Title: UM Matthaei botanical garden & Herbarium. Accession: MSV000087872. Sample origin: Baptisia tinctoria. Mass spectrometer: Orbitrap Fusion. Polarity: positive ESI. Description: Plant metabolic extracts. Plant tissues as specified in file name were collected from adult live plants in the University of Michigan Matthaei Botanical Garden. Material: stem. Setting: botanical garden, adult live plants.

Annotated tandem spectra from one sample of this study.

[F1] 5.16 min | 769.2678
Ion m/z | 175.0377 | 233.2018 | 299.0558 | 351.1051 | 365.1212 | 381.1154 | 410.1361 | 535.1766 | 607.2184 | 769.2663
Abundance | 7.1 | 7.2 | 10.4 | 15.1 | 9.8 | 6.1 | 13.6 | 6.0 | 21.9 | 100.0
label | - | - | C16H11O6+ | C15H20NaO8+ | C16H22NaO8+ | C16H22NaO9+ | C23H22O7+• | - | C33H35O11+ loss of C4H11NaO5 | C37H46NaO16+ (precursor)
Assignment: Ion C37H46NaO16+, likely [M+Na]+ of C37H46O16; structure open. Confidence 0.94.
Candidates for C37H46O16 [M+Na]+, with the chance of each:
  COc1cc(C2OCC3C(c4cc(OC)c(OC(CO)C(O)c5ccc(OC6OC(CO)C(O)C(O)C6O)c(OC)c5)c(OC)c4)OCC23)ccc1O (in silico) 14%
  COc1cc(C2OC(c3cc(OC)c(OC(CO)C(O)c4ccc(OC5OC(CO)C(O)C(O)C5O)c(OC)c4)c(OC)c3)C3COCC23)ccc1O 4%
  not listed 82%

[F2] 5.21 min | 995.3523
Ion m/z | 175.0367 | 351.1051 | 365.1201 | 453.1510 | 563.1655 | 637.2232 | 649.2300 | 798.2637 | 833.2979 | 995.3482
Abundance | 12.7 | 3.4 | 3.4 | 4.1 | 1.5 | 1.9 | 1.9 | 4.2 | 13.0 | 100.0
label | C8H8NaO3+ | C15H20NaO8+ | C16H22NaO8+ | C23H26NaO8+ | C16H35O21+ | - | - | - | C42H50NaO16+ loss of C6H10O5 | C48H60NaO21+ (precursor)
Assignment: Ion C48H60NaO21+, likely [M+Na]+ of C48H60O21; structure open. Likely class: Lignan glycosides. Confidence 0.94.
Candidates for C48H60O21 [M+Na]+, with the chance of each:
  COc1cc(C(O)C(CO)Oc2c(OC)cc(C3OCC4C(c5cc(OC)c(OC(CO)C(O)c6ccc(OC7OC(CO)C(O)C(O)C7O)c(OC)c6)c(OC)c5)OCC34)cc2OC)ccc1O (in silico) 8%
  COc1cc(C(O)C(CO)Oc2c(OC)cc(C3CC4OC(c5cc(OC)c(OC(CO)C(O)c6ccc(OC7OC(CO)C(O)C(O)C7O)c(OC)c6)c(OC)c5)CC4O3)cc2OC)ccc1O (in silico) 6%
  not listed 86%

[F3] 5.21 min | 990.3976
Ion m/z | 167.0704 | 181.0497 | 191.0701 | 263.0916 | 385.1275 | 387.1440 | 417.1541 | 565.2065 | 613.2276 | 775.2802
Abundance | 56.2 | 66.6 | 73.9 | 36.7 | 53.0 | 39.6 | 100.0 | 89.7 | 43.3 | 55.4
label | C9H11O3+ | C9H9O4+ | C11H11O3+ | C14H15O5+ | C21H21O7+ | C21H23O7+ | C22H25O8+ | C31H33O10+ | C32H37O12+ | C38H47O17+
Assignment: Ion C48H64NO21+, likely [M+NH4]+ of C48H60O21; structure open. Likely class: Lignan glycosides. Confidence 0.95.

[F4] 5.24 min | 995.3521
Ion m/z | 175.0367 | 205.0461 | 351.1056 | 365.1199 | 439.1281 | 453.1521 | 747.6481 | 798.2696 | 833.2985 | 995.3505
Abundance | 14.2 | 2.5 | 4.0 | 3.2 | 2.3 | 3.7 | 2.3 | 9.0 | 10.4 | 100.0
label | C8H8NaO3+ | - | C15H20NaO8+ | C16H22NaO8+ | C13H27O16+ | C23H26NaO8+ | - | C38H47NaO17+• | C42H50NaO16+ loss of C6H10O5 | C48H60NaO21+ (precursor)
Assignment: Ion C48H60NaO21+, likely [M+Na]+ of C48H60O21; structure open. Likely class: Lignan glycosides. Confidence 0.94.
Candidates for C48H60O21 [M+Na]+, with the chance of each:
  COc1cc(C(O)C(CO)Oc2c(OC)cc(C3OCC4C(c5cc(OC)c(OC(CO)C(O)c6ccc(OC7OC(CO)C(O)C(O)C7O)c(OC)c6)c(OC)c5)OCC34)cc2OC)ccc1O (in silico) 8%
  COc1cc(C(O)C(CO)Oc2c(OC)cc(C3CC4OC(c5cc(OC)c(OC(CO)C(O)c6ccc(OC7OC(CO)C(O)C(O)C7O)c(OC)c6)c(OC)c5)CC4O3)cc2OC)ccc1O (in silico) 6%
  not listed 86%

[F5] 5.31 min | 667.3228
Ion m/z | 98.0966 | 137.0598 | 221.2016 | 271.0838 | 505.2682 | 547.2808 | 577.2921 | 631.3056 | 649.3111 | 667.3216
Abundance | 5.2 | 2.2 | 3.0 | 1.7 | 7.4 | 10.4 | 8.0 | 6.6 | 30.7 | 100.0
label | C6H12N+ | C8H9O2+ | - | C10H12FN4O4+ | C28H36F3N2O3+ loss of C7H6N4O | - | - | - | C35H40F3N6O3+ loss of H2O | C35H42F3N6O4+ (precursor)
Assignment: Formula only (level 4): C35H41F3N6O4, [M+H]+.

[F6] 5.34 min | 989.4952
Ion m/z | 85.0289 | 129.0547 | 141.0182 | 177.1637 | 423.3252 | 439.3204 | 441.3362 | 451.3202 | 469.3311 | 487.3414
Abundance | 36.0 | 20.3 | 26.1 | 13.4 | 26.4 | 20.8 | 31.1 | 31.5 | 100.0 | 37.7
label | C4H5O2+ | C6H9O3+ | C6H5O4+ | C13H21+ | C29H43O2+ | C29H43O3+ | C29H45O3+ | C30H43O3+ | C30H45O4+ | C30H47O5+
Assignment: Ion C48H77O21+, likely [M+H]+ of C48H76O21; structure open. Confidence 0.98.

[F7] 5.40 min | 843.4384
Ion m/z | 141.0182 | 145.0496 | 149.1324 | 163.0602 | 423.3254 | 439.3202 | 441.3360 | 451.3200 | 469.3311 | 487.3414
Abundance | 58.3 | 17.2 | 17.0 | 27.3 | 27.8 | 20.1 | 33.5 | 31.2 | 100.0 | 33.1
label | C6H5O4+ | C6H9O4+ | C11H17+ | C6H11O5+ | C29H43O2+ | C29H43O3+ | C29H45O3+ | C30H43O3+ | C30H45O4+ | C30H47O5+
Assignment: Ion C42H67O17+, likely [M+H]+ of C42H66O17; structure open. Confidence 0.92.

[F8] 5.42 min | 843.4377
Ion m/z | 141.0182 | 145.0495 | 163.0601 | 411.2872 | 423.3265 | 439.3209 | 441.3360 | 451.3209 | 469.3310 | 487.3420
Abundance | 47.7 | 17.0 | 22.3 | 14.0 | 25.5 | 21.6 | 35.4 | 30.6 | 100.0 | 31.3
label | C6H5O4+ | C6H9O4+ | C6H11O5+ | - | C29H43O2+ | C29H43O3+ | C29H45O3+ | C30H43O3+ | C30H45O4+ | C30H47O5+
Assignment: Ion C42H67O17+, likely [M+H]+ of C42H66O17; structure open. Confidence 0.92.

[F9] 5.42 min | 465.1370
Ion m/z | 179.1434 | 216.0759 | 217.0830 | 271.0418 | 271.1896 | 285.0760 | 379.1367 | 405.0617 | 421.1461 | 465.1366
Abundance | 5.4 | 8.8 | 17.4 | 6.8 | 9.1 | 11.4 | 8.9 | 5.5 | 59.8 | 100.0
label | C12H19O+ | C11H13NaO3+• | C11H14NaO3+ | C9H12NaO8+ loss of C11H14O3 | - | - | C17H24NaO8+ loss of C3H2O3 | - | C19H26NaO9+ loss of CO2 | C20H26NaO11+ (precursor)
Assignment: Ion C20H26NaO11+, likely [M+Na]+ of C20H26O11; structure open. Confidence 0.93.
Candidates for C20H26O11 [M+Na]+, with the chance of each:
  CC=Cc1cc(OC)c(OC2OC(COC(=O)CC(=O)O)C(O)C(O)C2O)c(OC)c1 (in silico) 18%
  not listed 82%

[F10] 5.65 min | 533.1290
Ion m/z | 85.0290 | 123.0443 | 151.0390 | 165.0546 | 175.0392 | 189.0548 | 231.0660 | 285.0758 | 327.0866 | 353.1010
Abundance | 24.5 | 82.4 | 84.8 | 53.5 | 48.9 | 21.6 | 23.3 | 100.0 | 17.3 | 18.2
label | C4H5O2+ | C7H7O2+ | C8H7O3+ | C9H9O3+ | C10H7O3+ | C11H9O3+ | - | C16H13O5+ | C18H15O6+ | -
Assignment: C25H24O13, [M+H]+: Maackiain-3-O-glucosyl-6''-O-malonate or an isomer (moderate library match). O=C(O)CC(=O)OCC1OC(Oc2ccc3c(c2)OCC2c4cc5c(cc4OC32)OCO5)C(O)C(O)C1O. Class: Isoflavonoids.

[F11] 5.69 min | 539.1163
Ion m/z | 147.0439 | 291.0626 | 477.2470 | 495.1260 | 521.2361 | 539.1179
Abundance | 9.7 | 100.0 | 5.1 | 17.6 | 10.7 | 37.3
label | C9H7O2+ | C16H12NaO4+ | - | C24H24NaO10+ loss of CO2 | - | C25H24NaO12+ (precursor)
Assignment: Ion C25H24NaO12+, likely [M+Na]+ of C25H24O12; structure open. Confidence 0.92.
Candidates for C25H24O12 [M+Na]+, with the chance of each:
  Cc1ccc(-c2coc3cc(OC4OC(COC(=O)CC(=O)O)C(O)C(O)C4O)cc(O)c3c2=O)cc1 30%
  6'-Malonyl Ononin, COc1ccc(-c2coc3cc(OC4OC(COC(=O)CC(=O)O)C(O)C(O)C4O)ccc3c2=O)cc1 24%
  COc1ccc(-c2coc3cc(OC4OC(CO)C(O)C(O)C4OC(=O)CC(=O)O)ccc3c2=O)cc1 8%
  not listed 38%

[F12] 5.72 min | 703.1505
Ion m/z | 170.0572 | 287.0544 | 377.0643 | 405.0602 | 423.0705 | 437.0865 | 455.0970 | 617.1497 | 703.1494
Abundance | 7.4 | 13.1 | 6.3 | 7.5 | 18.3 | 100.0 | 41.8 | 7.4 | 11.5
label | - | C15H11O6+ | - | C22H13O8+ | C22H15O9+ | C23H17O9+ | C23H19O10+ | C29H29O15+ loss of C3H2O3 | C32H31O18+ (precursor)
Assignment: Formula C32H30O18 ([M+H]+), rings plus double bonds: 18. No structure assigned.
